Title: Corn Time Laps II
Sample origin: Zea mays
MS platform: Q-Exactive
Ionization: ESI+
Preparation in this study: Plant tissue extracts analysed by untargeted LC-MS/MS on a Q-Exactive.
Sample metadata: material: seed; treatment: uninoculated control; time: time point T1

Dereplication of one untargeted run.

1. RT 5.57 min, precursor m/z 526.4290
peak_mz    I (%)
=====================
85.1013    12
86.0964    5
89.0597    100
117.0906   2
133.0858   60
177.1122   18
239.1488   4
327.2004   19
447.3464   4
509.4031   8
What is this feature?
C27H60NO8+; most likely C27H56O8 as [M+NH4]+. No structure assigned.
Annotated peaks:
  m/z 85.1013 C6H13+
  m/z 327.2004 C14H31O8+
  m/z 509.4031 C27H57O8+ (loss of NH3)
Ranked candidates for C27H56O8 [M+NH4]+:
  CCCCCCCCCCCCCOCCOCCOCCOCCOCCOCCOCCO, p=19%
  CCCCCCCCCCCC(C)OCCOCCOCCOCCOCCOCCOCCO (in silico), p=10%
  something else, p=71%

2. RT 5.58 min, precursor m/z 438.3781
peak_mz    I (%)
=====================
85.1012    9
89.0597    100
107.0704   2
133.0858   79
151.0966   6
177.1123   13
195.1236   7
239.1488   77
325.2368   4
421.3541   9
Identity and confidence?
C23H52NO6+; most likely C23H48O6 as [M+NH4]+. No structure assigned.
Annotated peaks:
  m/z 85.1012 C6H13+
  m/z 151.0966 C6H15O4+
  m/z 195.1236 C8H19O5+
  m/z 239.1488 C10H23O6+
  m/z 421.3541 C23H49O6+ (loss of NH3)
Ranked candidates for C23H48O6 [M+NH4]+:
  2-[2-[2-[2-(2-tridecoxyethoxy)ethoxy]ethoxy]ethoxy]ethanol, CCCCCCCCCCCCCOCCOCCOCCOCCOCCO, p=30%
  something else, p=70%

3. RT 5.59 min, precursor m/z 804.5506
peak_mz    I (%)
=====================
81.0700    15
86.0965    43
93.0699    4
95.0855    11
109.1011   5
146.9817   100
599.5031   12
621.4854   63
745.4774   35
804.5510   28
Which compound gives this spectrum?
The ion is C44H80NNaO8P+. Class: Glycerophospholipids.
Annotated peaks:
  m/z 81.0700 C6H9+
  m/z 86.0965 C5H12N+
  m/z 93.0699 C7H9+
  m/z 95.0855 C7H11+
  m/z 109.1011 C8H13+
  m/z 146.9817 C2H5NaO4P+
  m/z 745.4774 C41H71NaO8P+ (loss of C3H9N)
  m/z 804.5510 precursor

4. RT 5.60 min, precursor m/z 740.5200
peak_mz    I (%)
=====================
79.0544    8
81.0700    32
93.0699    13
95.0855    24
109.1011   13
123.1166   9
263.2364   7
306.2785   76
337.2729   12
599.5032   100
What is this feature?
Lipid: PE 36:4 (C41H74NO8P, [M+H]+). Sum composition; the individual chains are not resolved.
Annotated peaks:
  m/z 79.0544 C6H7+
  m/z 81.0700 C6H9+
  m/z 93.0699 C7H9+
  m/z 95.0855 C7H11+
  m/z 109.1011 C8H13+
  m/z 123.1166 C9H15+
  m/z 263.2364 C18H31O+
  m/z 306.2785 C20H36NO+
  m/z 337.2729 C21H37O3+
  m/z 599.5032 C39H67O4+

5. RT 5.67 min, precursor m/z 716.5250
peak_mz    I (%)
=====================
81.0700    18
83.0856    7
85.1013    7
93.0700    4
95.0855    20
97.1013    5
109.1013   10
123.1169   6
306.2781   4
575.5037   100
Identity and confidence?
Lipid: PE 34:2 (C39H74NO8P, [M+H]+).
Annotated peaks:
  m/z 81.0700 C6H9+
  m/z 83.0856 C6H11+
  m/z 85.1013 C6H13+
  m/z 93.0700 C7H9+
  m/z 95.0855 C7H11+
  m/z 97.1013 C7H13+
  m/z 109.1013 C8H13+
  m/z 123.1169 C9H15+
  m/z 575.5037 C37H67O4+

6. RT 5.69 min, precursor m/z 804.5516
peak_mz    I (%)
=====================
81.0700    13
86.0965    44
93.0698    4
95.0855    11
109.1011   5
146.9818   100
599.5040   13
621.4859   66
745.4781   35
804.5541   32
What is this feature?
The ion is C44H80NNaO8P+.
Annotated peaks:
  m/z 81.0700 C6H9+
  m/z 86.0965 C5H12N+
  m/z 95.0855 C7H11+
  m/z 109.1011 C8H13+
  m/z 146.9818 C2H5NaO4P+
  m/z 745.4781 C41H71NaO8P+ (loss of C3H9N)
  m/z 804.5541 precursor

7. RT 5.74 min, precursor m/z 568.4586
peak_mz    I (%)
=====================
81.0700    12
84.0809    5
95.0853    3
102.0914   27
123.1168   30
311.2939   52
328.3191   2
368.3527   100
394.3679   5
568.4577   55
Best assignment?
C33H62NO6+; most likely C33H61NO6 as [M+H]+. No structure assigned.
Annotated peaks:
  m/z 81.0700 C6H9+
  m/z 84.0809 C5H10N+
  m/z 102.0914 C5H12NO+
  m/z 123.1168 C9H15+
  m/z 311.2939 C20H39O2+
  m/z 368.3527 C23H46NO2+
  m/z 394.3679 C25H48NO2+
  m/z 568.4577 precursor
Ranked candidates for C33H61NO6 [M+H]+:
  CCCCCCCCCCCCCCCCCC(=O)OCCN1C(C)(C)CC(OC(=O)CCC(=O)O)CC1(C)C (in silico), p=22%
  something else, p=78%

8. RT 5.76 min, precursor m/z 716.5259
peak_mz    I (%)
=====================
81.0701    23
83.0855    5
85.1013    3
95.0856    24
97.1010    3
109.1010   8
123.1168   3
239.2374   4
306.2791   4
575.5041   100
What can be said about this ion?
phosphatidylethanolamine; PE 34:2; C39H74NO8P; [M+H]+.
Annotated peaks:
  m/z 81.0701 C6H9+
  m/z 83.0855 C6H11+
  m/z 95.0856 C7H11+
  m/z 109.1010 C8H13+
  m/z 239.2374 C16H31O+
  m/z 575.5041 C37H67O4+

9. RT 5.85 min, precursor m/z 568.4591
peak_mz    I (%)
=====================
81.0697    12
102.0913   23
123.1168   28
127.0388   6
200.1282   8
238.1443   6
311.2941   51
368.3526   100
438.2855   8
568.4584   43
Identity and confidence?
C33H62NO6+; most likely C33H61NO6 as [M+H]+. No structure assigned. Class: Fatty Acyls.
Annotated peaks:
  m/z 81.0697 C6H9+
  m/z 102.0913 C5H12NO+
  m/z 123.1168 C9H15+
  m/z 127.0388 C6H7O3+
  m/z 200.1282 C10H18NO3+
  m/z 238.1443 C13H20NO3+
  m/z 311.2941 C20H39O2+
  m/z 368.3526 C23H46NO2+
  m/z 568.4584 precursor
Ranked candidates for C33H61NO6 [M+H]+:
  CCCCCCCCCCCCCCCCCC(=O)OCCN1C(C)(C)CC(OC(=O)CCC(=O)O)CC1(C)C (in silico), p=22%
  something else, p=78%

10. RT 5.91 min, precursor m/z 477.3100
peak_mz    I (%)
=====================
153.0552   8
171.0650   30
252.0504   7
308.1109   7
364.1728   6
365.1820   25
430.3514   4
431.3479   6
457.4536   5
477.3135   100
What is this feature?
Unknown.

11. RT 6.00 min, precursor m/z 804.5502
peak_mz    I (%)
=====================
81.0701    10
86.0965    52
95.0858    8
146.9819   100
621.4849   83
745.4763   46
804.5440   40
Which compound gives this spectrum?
C44H80NNaO8P+; most likely C44H80NO8P as [M+Na]+. No structure assigned. Class: Glycerophospholipids.
Annotated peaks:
  m/z 81.0701 C6H9+
  m/z 86.0965 C5H12N+
  m/z 95.0858 C7H11+
  m/z 146.9819 C2H5NaO4P+
  m/z 745.4763 C41H71NaO8P+ (loss of C3H9N)
  m/z 804.5440 precursor

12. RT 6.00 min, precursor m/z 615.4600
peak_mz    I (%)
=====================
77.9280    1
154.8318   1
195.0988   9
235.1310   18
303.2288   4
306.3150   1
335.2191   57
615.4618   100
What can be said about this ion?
C36H64NaO6+; most likely C36H64O6 as [M+Na]+. No structure assigned.
Annotated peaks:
  m/z 195.0988 C9H16NaO3+
  m/z 235.1310 C12H20NaO3+
  m/z 303.2288 C18H32NaO2+
  m/z 335.2191 C18H32NaO4+
  m/z 615.4618 precursor
